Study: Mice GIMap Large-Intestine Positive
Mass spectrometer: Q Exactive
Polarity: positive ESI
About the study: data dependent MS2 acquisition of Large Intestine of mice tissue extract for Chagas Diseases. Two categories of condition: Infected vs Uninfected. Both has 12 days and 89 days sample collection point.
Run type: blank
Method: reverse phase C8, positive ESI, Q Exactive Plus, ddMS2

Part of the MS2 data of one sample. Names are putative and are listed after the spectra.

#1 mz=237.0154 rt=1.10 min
55.055	5
55.935	4
61.011	53	C2H5S+ (C8H4N2OS lost)
67.054	5
69.070	5
81.070	6
95.086	6
133.905	15
152.017	7	C7H6NOS+ (C3H3NS lost)
177.012	72	C8H5N2OS+ (C2H4S lost)
185.921	5
208.884	7
213.918	12
237.016	100	C10H9N2OS2+ (precursor)
#2 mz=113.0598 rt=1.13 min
53.003	3	C3HO+ (C3H8O lost)
57.034	5	C3H5O+ (C3H4O lost)
67.018	3	C4H3O+ (C2H6O lost)
67.054	17	C5H7+ (CH2O2 lost)
69.034	62	C4H5O+ (C2H4O lost)
70.029	51
71.049	5	C4H7O+ (C2H2O lost)
71.940	3
85.065	7	C5H9O+ (CO lost)
95.013	8
95.024	5
95.049	7	C6H7O+ (H2O lost)
96.008	29
113.060	100	C6H9O2+ (precursor)
#3 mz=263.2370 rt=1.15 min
57.070	32	C4H9+
67.055	63	C5H7+ (C13H24O lost)
72.937	27
81.070	57	C6H9+ (C12H22O lost)
90.948	31
93.070	30	C7H9+ (C11H22O lost)
95.086	77	C7H11+ (C11H20O lost)
109.101	38	C8H13+ (C10H18O lost)
132.958	26
198.969	71
206.888	29
216.980	53
245.226	56	C18H29+ (H2O lost)
263.237	100	C18H31O+ (precursor)

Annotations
1 (237.0154): Likely formula C10H8N2OS2 ([M+H]+, ion C10H9N2OS2+). Likely class: Benzothiazoles. (p = 0.93).
Candidates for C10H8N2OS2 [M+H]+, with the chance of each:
2-(4,5-dihydro-1,3-thiazol-2-yl)-1,3-benzothiazol-6-ol, Oc1ccc2nc(C3=NCCS3)sc2c1 0.52
2-(4,5-dihydro-1,3-thiazol-2-yl)-1,2-benzothiazol-3-one, O=c1c2ccccc2sn1C1=NCCS1 0.04
2-(4,5-dihydro-1,3-thiazol-2-yl)-1,3-benzothiazol-4-ol, Oc1cccc2sc(C3=NCCS3)nc12 0.04
not listed 0.40
2 (113.0598): Ion formula C6H9O2+; adduct and structure open.
Candidates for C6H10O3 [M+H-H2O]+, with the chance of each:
(Hydroxyethyl)methacrylate, C=C(C)C(=O)OCCO 0.30
not listed 0.70
3 (263.2370): Ion formula C18H31O+; adduct and structure open.
